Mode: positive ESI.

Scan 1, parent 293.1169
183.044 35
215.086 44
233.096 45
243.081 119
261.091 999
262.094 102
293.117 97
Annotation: Composition C19H17O3+; not identified further. Class: Benzene and substituted derivatives. Retention 261 s.
Fragment ions: 293.117 precursor; 261.091 C18H13O2+ loss of CH4O; 243.081 C18H11O+ loss of CH6O2; 233.096 C17H13O+ loss of C2H4O2; 215.086 C17H11+ loss of C2H6O3

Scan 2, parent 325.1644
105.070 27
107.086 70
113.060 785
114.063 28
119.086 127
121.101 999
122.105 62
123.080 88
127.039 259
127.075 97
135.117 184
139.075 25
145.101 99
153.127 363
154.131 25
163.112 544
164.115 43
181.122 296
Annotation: Composition C17H25O6+; not identified further. Retention 261 s.
Fragment ions: 181.122 C11H17O2+; 163.112 C11H15O+; 153.127 C10H17O+; 145.101 C11H13+; 135.117 C10H15+; 127.075 C7H11O2+; 127.039 C6H7O3+; 123.080 C8H11O+; 121.101 C9H13+; 119.086 C9H11+; 113.060 C6H9O2+; 107.086 C8H11+

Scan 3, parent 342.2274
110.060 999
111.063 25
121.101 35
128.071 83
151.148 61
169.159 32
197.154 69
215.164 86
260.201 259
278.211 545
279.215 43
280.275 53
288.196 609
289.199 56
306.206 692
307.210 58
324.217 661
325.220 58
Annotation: Likely formula C18H31NO5 ([M+H]+, ion C18H32NO5+). Retention 264 s.
Fragment ions: 324.217 C18H30NO4+ loss of H2O; 306.206 C18H28NO3+ loss of 2 H2O; 288.196 C18H26NO2+ loss of 3 H2O; 278.211 C17H28NO2+ loss of CH2O2 + H2O; 260.201 C17H26NO+ loss of CH6O4; 215.164 C12H23O3+; 197.154 C12H21O2+; 151.148 C11H19+; 128.071 C6H10NO2+; 110.060 C6H8NO+

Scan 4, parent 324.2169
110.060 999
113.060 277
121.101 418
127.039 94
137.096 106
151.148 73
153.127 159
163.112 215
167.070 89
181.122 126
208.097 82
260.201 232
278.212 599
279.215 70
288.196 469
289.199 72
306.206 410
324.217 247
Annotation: Composition C18H30NO4+; not identified further. Co-elutes with scan 3, which gives this ion as a fragment: possibly formed in the source. Retention 265 s.
Fragment ions: 324.217 precursor; 306.206 C18H28NO3+ loss of H2O; 288.196 C18H26NO2+ loss of 2 H2O; 278.212 C17H28NO2+ loss of CH2O2; 260.201 C17H26NO+ loss of CH2O2 + H2O; 208.097 C11H14NO3+; 181.122 C11H17O2+; 167.070 C9H11O3+; 163.112 C11H15O+; 153.127 C10H17O+; 151.148 C11H19+; 137.096 C9H13O+; 127.039 C6H7O3+; 121.101 C9H13+; 113.060 C6H9O2+; 110.060 C6H8NO+

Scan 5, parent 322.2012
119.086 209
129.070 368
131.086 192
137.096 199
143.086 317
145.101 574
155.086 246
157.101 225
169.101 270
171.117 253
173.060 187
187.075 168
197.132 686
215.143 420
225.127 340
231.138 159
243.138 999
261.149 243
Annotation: Composition C18H28NO4+; not identified further. Retention 269 s.
Fragment ions: 261.149 C16H21O3+ loss of C2H7NO; 243.138 C16H19O2+ loss of C2H9NO2; 231.138 C15H19O2+ loss of C3H9NO2; 225.127 C16H17O+ loss of C2H11NO3; 215.143 C15H19O+; 197.132 C15H17+; 173.060 C11H9O2+; 171.117 C13H15+; 169.101 C13H13+; 157.101 C12H13+; 155.086 C12H11+; 145.101 C11H13+; 143.086 C11H11+; 137.096 C9H13O+; 131.086 C10H11+; 129.070 C10H9+; 119.086 C9H11+

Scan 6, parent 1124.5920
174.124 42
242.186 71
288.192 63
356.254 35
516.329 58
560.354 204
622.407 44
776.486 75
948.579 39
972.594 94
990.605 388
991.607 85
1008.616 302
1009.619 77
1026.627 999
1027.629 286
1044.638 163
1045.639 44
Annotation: No confident match or formula. Retention 272 s.

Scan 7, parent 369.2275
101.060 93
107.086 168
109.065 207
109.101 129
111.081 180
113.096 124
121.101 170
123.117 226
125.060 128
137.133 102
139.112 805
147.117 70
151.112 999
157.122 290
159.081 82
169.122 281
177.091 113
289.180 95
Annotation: Likely formula C20H32O6 ([M+H]+, ion C20H33O6+). Retention 272 s.
Fragment ions: 289.180 C18H25O3+ loss of C2H8O3; 177.091 C11H13O2+; 169.122 C10H17O2+; 159.081 C11H11O+; 157.122 C9H17O2+; 151.112 C10H15O+; 147.117 C11H15+; 139.112 C9H15O+; 137.133 C10H17+; 125.060 C7H9O2+; 123.117 C9H15+; 121.101 C9H13+; 113.096 C7H13O+; 111.081 C7H11O+; 109.101 C8H13+; 109.065 C7H9O+; 107.086 C8H11+; 101.060 C5H9O2+

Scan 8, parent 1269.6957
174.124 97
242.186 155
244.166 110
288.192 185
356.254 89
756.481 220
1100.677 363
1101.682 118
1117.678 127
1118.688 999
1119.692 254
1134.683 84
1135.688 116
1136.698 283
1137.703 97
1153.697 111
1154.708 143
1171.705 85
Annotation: No annotation. Retention 277 s.

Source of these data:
Source: Streptomyces sp.
Mass spectrometer: Q Exactive
Study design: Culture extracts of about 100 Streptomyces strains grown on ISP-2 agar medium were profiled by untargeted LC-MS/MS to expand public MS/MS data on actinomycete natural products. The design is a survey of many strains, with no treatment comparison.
Time: 14 days
Method: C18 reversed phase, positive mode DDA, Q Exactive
Extract: methanol
Material: culture extract
Medium: ISP-2 agar
Title: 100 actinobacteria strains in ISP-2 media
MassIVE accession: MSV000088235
